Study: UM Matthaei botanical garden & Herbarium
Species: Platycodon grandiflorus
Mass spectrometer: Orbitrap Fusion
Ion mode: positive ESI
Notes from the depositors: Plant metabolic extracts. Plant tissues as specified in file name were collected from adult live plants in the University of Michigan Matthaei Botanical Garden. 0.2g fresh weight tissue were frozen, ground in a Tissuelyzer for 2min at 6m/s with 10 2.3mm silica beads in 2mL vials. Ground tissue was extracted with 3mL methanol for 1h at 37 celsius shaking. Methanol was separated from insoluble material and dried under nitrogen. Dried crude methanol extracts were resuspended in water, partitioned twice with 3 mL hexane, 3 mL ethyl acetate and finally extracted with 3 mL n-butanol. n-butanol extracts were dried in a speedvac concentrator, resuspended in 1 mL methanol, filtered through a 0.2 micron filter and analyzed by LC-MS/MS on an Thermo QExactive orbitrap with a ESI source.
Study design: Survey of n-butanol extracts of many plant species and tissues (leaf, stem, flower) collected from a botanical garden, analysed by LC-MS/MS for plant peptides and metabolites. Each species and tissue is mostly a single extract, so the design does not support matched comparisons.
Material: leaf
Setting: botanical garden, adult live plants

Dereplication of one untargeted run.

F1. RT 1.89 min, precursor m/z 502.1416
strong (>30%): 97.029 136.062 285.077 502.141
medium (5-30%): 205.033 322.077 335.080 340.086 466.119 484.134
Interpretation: C25H18F2N7O3+ fits the precursor and fragments; [M+H]+ of C25H17F2N7O3. Structure not assigned.
Peak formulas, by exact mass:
  m/z 502.141 C25H18F2N7O3+ precursor
  m/z 484.134 C25H16F2N7O2+ loss of H2O
  m/z 466.119 C25H15FN6O3+•
  m/z 136.062 C5H6N5+

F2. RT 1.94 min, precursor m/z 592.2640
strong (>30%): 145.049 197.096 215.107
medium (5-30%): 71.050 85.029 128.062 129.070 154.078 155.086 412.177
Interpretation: The ion is C26H42NO14+. Estimated probability 1.00.
Peak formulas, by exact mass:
  m/z 412.177 C23H26NO6+
  m/z 215.107 C14H15O2+
  m/z 197.096 C14H13O+
  m/z 155.086 C12H11+
  m/z 154.078 C12H10+•
  m/z 145.049 C6H9O4+
  m/z 129.070 C10H9+
  m/z 128.062 C10H8+•
  m/z 85.029 C4H5O2+
  m/z 71.050 C4H7O+

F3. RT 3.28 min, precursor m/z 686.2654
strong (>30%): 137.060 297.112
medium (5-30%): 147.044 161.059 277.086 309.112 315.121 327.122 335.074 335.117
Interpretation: C31H44NO16+; most likely C31H40O16 as [M+NH4]+. No structure assigned. Estimated probability 0.98.
Peak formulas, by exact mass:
  m/z 335.117 C10H23O12+
  m/z 335.074 C16H15O8+
  m/z 327.122 C19H19O5+
  m/z 309.112 C19H17O4+
  m/z 297.112 C18H17O4+
  m/z 277.086 C18H13O3+
  m/z 161.059 C10H9O2+
  m/z 147.044 C9H7O2+
  m/z 137.060 C8H9O2+

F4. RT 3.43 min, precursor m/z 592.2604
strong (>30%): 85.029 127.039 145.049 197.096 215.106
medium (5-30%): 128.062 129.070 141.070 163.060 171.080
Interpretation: C26H42NO14+; most likely C26H38O14 as [M+NH4]+. No structure assigned. Estimated probability 0.98.
Peak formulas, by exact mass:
  m/z 215.106 C14H15O2+
  m/z 197.096 C14H13O+
  m/z 171.080 C12H11O+
  m/z 163.060 C6H11O5+
  m/z 145.049 C6H9O4+
  m/z 141.070 C11H9+
  m/z 129.070 C10H9+
  m/z 128.062 C10H8+•
  m/z 127.039 C6H7O3+
  m/z 85.029 C4H5O2+

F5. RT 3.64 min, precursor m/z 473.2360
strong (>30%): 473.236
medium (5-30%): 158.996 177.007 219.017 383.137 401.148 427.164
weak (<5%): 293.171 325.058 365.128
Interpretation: No confident match or formula.

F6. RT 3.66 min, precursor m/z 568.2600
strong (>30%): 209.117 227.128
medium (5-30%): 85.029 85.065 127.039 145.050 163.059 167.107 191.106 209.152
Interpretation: C24H42NO14+; most likely C24H38O14 as [M+NH4]+. No structure assigned. Likely class: Fatty Acyls. Estimated probability 0.98.
Peak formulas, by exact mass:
  m/z 227.128 C12H19O4+
  m/z 209.117 C12H17O3+
  m/z 191.106 C12H15O2+
  m/z 167.107 C10H15O2+
  m/z 163.059 C6H11O5+
  m/z 145.050 C6H9O4+
  m/z 127.039 C6H7O3+
  m/z 85.065 C5H9O+
  m/z 85.029 C4H5O2+
Chance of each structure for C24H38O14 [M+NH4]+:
  O=C(O)CC1CCC(=O)C1CC=CCCOC1OC(COC2OC(CO)C(O)C(O)C2O)C(O)C(O)C1O (in silico) (0.06)
  O=C(O)CC1CCC(=O)C1CC=CCCOC1OC(CO)C(O)C(O)C1OC1OC(CO)C(O)C(O)C1O (in silico) (0.04)
  CC=CC(CC1C(=O)CCC1CC(=O)O)OC1OC(CO)C(OC2OC(CO)C(O)C(O)C2O)C(O)C1O (0.03)
  other (0.87)

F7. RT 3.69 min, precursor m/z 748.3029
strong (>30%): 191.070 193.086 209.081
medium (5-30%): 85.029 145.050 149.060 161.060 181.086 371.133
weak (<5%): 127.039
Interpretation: C33H50NO18+; most likely C33H46O18 as [M+NH4]+. No structure assigned. Estimated probability 0.99.
Peak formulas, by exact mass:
  m/z 371.133 C17H23O9+
  m/z 209.081 C11H13O4+
  m/z 193.086 C11H13O3+
  m/z 191.070 C11H11O3+
  m/z 181.086 C10H13O3+
  m/z 161.060 C10H9O2+
  m/z 149.060 C9H9O2+
  m/z 145.050 C6H9O4+
  m/z 127.039 C6H7O3+
  m/z 85.029 C4H5O2+

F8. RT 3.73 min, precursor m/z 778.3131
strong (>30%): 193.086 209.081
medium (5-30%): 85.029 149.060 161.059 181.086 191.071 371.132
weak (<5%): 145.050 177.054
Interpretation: C34H52NO19+; most likely C34H48O19 as [M+NH4]+. No structure assigned. Estimated probability 0.97.
Peak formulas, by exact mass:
  m/z 371.132 C17H23O9+
  m/z 209.081 C11H13O4+
  m/z 193.086 C11H13O3+
  m/z 191.071 C11H11O3+
  m/z 181.086 C10H13O3+
  m/z 161.059 C10H9O2+
  m/z 149.060 C9H9O2+
  m/z 145.050 C6H9O4+
  m/z 85.029 C4H5O2+

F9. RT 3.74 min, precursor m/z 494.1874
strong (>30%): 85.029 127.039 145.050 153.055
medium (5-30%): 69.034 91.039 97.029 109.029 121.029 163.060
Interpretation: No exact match. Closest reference: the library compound, C=CCc1ccc(OC2OC(COC3OC(CO)C(O)C(O)C3O)C(O)C(O)C2O)c(O)c1 ([M+NH4]+ 492.2076), shifted by +1.9793 (+O -CH2). Formula C20H28O13, [M+NH4]+. The formula is firmer than the structure.
Peak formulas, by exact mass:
  m/z 163.060 C6H11O5+
  m/z 153.055 C8H9O3+
  m/z 145.050 C6H9O4+
  m/z 127.039 C6H7O3+
  m/z 109.029 C6H5O2+
  m/z 97.029 C5H5O2+
  m/z 91.039 C3H7O3+
  m/z 85.029 C4H5O2+
  m/z 69.034 C4H5O+

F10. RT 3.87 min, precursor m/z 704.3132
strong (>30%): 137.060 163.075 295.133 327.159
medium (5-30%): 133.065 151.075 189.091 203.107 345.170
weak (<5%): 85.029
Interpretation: C32H50NO16+; most likely C32H46O16 as [M+NH4]+. No structure assigned. Likely class: Lignan glycosides. Estimated probability 0.99.
Peak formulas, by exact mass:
  m/z 345.170 C20H25O5+
  m/z 327.159 C20H23O4+
  m/z 295.133 C19H19O3+
  m/z 203.107 C13H15O2+
  m/z 189.091 C12H13O2+
  m/z 163.075 C10H11O2+
  m/z 151.075 C9H11O2+
  m/z 137.060 C8H9O2+
  m/z 133.065 C9H9O+
Chance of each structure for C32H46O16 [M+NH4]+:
  Secoisolariciresinol diglucoside, COc1cc(CC(COC2OC(CO)C(O)C(O)C2O)C(COC2OC(CO)C(O)C(O)C2O)Cc2ccc(O)c(OC)c2)ccc1O (0.30)
  COc1cc(CC(C)(OC2OC(CO)C(O)C(O)C2O)C(C)(Cc2ccc(O)c(OC)c2)OC2OC(CO)C(O)C(O)C2O)ccc1O (0.05)
  other (0.65)

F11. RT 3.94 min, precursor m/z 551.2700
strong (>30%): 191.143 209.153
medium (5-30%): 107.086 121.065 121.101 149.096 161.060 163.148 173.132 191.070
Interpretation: The ion is C25H43O13+. Estimated probability 1.00.
Peak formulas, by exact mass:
  m/z 209.153 C13H21O2+
  m/z 191.143 C13H19O+
  m/z 191.070 C11H11O3+
  m/z 173.132 C13H17+
  m/z 163.148 C12H19+
  m/z 161.060 C10H9O2+
  m/z 149.096 C10H13O+
  m/z 121.101 C9H13+
  m/z 121.065 C8H9O+
  m/z 107.086 C8H11+

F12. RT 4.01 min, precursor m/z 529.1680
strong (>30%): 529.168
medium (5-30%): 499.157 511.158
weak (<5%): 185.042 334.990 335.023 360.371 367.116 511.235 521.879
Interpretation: C25H30NaO11+; most likely C25H30O11 as [M+Na]+. No structure assigned. Estimated probability 0.98.
Peak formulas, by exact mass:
  m/z 529.168 C25H30NaO11+ precursor
  m/z 511.158 C25H28NaO10+ loss of H2O
  m/z 499.157 C24H28NaO10+ loss of CH2O
  m/z 367.116 C19H20NaO6+
  m/z 185.042 C6H10NaO5+
